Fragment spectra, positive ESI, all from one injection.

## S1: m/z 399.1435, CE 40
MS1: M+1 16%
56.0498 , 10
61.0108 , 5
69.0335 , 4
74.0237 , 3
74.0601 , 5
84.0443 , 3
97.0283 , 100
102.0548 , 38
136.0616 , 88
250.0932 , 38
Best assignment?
Level 2: S-adenosyl-L-methionine | C15H22N6O5S | [M+H]+ | C(=O)([O-])C(N)CC[S+](C)CC1OC(n2cnc3c(N)ncnc32)C(O)C1O. Belongs to 5-deoxyribonucleosides. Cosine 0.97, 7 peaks. RT = 15.1 min

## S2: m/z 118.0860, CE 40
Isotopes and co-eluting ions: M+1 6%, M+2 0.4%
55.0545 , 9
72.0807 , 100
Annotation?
Ion formula C5H12NO2+; adduct and structure open. Class: Carboxylic acids and derivatives. RT = 8.6 min

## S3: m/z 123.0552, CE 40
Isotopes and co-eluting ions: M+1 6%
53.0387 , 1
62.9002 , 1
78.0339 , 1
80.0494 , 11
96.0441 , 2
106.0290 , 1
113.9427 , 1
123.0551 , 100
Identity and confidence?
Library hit: Nicotinamide; C6H6N2O; [M+H]+; NC(=O)c1cccnc1. Class: Organoheterocyclic compounds > Pyridines and derivatives. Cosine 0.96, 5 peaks. RT = 17.8 min

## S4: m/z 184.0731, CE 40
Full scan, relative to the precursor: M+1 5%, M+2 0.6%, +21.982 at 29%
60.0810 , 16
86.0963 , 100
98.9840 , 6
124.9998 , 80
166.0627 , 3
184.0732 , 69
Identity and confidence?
Ion formula C5H15NO4P+; adduct and structure open. RT = 15.0 min

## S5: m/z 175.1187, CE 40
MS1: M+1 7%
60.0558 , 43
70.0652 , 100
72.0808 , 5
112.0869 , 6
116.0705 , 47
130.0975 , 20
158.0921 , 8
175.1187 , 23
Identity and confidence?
Level 2: Arginine | C6H14N4O2 | [M+H]+ | N=C(N)NCCCC(N)C(=O)O. Class: Organic acids and derivatives / Carboxylic acids and derivatives. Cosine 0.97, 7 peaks. RT = 17.0 min

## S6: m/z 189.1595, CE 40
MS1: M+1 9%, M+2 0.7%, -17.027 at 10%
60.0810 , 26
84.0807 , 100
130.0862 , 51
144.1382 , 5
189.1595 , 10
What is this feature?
Ion formula C9H21N2O2+; adduct and structure open. Class: Carboxylic acids and derivatives. RT = 17.4 min

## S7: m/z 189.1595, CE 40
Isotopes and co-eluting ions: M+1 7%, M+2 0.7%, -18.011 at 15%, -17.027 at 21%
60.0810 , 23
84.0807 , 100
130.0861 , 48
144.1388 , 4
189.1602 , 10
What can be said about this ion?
Ion formula C9H21N2O2+; adduct and structure open. Class: Carboxylic acids and derivatives. RT = 17.8 min

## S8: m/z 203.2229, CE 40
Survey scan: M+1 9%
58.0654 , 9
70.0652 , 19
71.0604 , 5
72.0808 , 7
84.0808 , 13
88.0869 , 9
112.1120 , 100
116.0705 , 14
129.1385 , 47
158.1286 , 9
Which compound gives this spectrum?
C10H26N4, seen as [M+H]+. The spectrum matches Spermine, C(CCN)NCCCCNCCCN (MSI level 2). (Organonitrogen compounds). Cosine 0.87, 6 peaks. RT = 15.6 min

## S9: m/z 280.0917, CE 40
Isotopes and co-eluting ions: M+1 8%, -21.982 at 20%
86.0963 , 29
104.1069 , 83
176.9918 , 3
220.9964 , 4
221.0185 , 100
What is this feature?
Neutral formula C8H20NO6P ([M+Na]+); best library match Glycero-3-phosphocholine, SMILES C[N+](C)(C)CCOP(=O)([O-])OCC(O)CO. Compound class: Lipids and lipid-like molecules / Glycerophospholipids. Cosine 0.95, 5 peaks. RT = 10.7 min

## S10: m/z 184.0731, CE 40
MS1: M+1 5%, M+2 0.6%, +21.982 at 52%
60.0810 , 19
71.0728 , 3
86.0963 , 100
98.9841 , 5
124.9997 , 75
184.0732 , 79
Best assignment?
Ion formula C5H15NO4P+; adduct and structure open. RT = 14.6 min

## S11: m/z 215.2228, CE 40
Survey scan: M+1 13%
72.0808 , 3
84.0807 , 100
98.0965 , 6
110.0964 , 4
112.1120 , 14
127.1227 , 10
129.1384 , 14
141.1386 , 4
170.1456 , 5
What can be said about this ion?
Ion C11H27N4+, likely [M+H]+ of C11H26N4; structure open. Class: Organonitrogen compounds. RT = 15.4 min.
Chance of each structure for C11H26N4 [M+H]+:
C=NCCCNCCCCNCCCN, p=0.23
1,4,8,12-tetrazacyclopentadecane, C1CNCCCNCCNCCCNC1, p=0.06
1,4,7,11-tetrazacyclopentadecane, C1CCNCCNCCNCCCNC1, p=0.04
none of these, p=0.67

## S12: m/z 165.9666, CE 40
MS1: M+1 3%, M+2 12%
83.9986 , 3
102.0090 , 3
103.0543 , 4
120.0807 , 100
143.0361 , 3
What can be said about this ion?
Unassigned. RT = 9.8 min

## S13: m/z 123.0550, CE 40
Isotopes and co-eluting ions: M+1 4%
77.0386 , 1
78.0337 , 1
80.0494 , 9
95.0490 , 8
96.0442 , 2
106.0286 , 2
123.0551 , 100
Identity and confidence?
Nicotinamide, NC(=O)c1cccnc1; C6H6N2O, [M+H]+. No standard was run. Class: Pyridines and derivatives. RT = 8.6 min.
Chance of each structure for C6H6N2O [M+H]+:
Nicotinamide, NC(=O)c1cccnc1, p=0.93
none of these, p=0.07

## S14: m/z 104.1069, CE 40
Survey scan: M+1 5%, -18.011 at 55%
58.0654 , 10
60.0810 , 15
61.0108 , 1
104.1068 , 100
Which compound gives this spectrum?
Ion formula C5H14NO+; adduct and structure open. Class: Organonitrogen compounds. RT = 8.8 min

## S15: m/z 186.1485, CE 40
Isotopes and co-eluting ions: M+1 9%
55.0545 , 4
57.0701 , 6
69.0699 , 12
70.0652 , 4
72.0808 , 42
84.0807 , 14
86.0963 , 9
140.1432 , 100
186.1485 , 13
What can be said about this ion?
Ion C10H20NO2+, likely [M+H]+ of C10H19NO2; structure open. Class: Carboxylic acids and derivatives. RT = 8.7 min

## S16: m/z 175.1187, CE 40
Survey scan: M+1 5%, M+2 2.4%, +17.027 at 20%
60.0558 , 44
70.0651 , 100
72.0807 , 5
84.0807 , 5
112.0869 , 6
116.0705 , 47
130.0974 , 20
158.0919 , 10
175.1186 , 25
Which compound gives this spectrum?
Putatively Arginine (C6H14N4O2, [M+H]+): N=C(N)NCCCC(N)C(=O)O. Class: Organic acids and derivatives / Carboxylic acids and derivatives. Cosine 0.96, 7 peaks. RT = 18.5 min

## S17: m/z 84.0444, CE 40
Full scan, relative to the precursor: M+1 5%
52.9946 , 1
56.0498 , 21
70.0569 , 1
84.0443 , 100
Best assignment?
Ion formula C4H6NO+; adduct and structure open. RT = 15.6 min.
Chance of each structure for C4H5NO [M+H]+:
3-methylideneazetidin-2-one, C=C1CNC1=O, p=0.07
3-ethenylaziridin-2-one, C=CC1NC1=O, p=0.04
allyl isocyanate, C=CCN=C=O, p=0.04
none of these, p=0.85

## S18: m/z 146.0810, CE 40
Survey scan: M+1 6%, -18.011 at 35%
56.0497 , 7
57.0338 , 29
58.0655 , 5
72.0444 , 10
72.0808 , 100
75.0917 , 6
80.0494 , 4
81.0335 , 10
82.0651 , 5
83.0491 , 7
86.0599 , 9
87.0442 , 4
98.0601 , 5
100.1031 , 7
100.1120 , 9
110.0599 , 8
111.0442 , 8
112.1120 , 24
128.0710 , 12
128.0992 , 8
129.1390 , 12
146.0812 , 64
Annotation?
Ion formula C6H12NO3+; adduct and structure open. RT = 9.2 min

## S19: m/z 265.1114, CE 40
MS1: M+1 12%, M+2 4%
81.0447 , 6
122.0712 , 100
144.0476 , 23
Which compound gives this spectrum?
Ion formula C12H17N4OS+; adduct and structure open. Class: Diazines. RT = 9.3 min

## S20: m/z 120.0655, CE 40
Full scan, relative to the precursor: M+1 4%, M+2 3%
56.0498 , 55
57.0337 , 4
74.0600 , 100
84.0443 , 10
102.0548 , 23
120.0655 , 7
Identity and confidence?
Ion C4H10NO3+, likely [M+H]+ of C4H9NO3; structure open. Class: Carboxylic acids and derivatives. RT = 9.9 min.
Chance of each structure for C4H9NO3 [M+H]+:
threonine, CC(O)C(N)C(=O)O, p=0.16
none of these, p=0.84

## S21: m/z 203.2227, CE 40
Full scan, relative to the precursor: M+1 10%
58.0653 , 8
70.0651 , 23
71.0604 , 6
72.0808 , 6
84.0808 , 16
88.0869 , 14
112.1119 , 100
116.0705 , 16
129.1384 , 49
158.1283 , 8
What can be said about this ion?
[M+H]+ of Spermine (C10H26N4); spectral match. C(N)CCNCCCCNCCCN. Belongs to Organonitrogen compounds. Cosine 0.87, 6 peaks. RT = 16.1 min

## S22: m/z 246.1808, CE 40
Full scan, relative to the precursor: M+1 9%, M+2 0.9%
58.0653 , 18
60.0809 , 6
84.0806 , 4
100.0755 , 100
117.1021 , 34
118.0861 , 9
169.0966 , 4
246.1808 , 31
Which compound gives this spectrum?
Ion C11H24N3O3+, likely [M]+ of C11H24N3O3; structure open. Class: Carboxylic acids and derivatives. RT = 17.1 min.
Chance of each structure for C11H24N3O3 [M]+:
C[N+](C)(C)CC(=O)NCCCCC(N)C(=O)O, p=0.22
C[N+](C)(C)CC(=O)NC(CCCCN)C(=O)O (in silico), p=0.12
none of these, p=0.66

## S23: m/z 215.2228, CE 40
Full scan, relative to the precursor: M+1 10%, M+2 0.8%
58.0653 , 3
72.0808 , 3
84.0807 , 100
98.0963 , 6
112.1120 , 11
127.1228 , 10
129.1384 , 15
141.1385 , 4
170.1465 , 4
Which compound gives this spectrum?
Ion C11H27N4+, likely [M+H]+ of C11H26N4; structure open. Class: Organonitrogen compounds. RT = 16.6 min.
Chance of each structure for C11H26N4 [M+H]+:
C=NCCCNCCCCNCCCN, p=0.23
1,4,8,12-tetrazacyclopentadecane, C1CNCCCNCCNCCCNC1, p=0.06
1,4,7,11-tetrazacyclopentadecane, C1CCNCCNCCNCCCNC1, p=0.04
none of these, p=0.67

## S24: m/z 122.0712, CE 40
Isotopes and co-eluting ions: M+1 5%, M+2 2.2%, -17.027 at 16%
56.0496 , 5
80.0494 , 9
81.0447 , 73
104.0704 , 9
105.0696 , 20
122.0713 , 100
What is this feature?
Ion formula C6H8N3+; adduct and structure open. RT = 9.4 min

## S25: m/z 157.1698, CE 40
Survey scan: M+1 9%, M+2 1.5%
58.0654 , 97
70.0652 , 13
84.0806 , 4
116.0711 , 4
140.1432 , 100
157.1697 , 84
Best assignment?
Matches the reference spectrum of 4-Amino-2,2,6,6-tetramethylpyridine. Formula C9H20N2, ion [M+H]+, structure CC1(C)CC(N)CC(C)(C)N1. Belongs to Organoheterocyclic compounds / Piperidines. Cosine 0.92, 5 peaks. RT = 15.7 min

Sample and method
Organism or sample type: Mus musculus
Acquired on: Thermo Q Exactive Orbitrap
Preparation in this study: Organoids washed in PBS, flash-frozen; extracted with 80% methanol and freeze-thaw, speedvac dried, resuspended in 80% acetonitrile; HILIC (XBridge BEH Amide) Q Exactive Orbitrap, polarity switching, m/z 60-900, data-dependent MS2.
Treatment: none (no isotopic labeling)
Genotype: wild type
Material: embryonic stem cell derived eye organoids
Extract: 80% methanol
Strain: Rx-GFP knock-in EB5 embryonic stem cell line
Project: Natural abundance of isotopic metabolite detection in mouse eye orgnaoids.
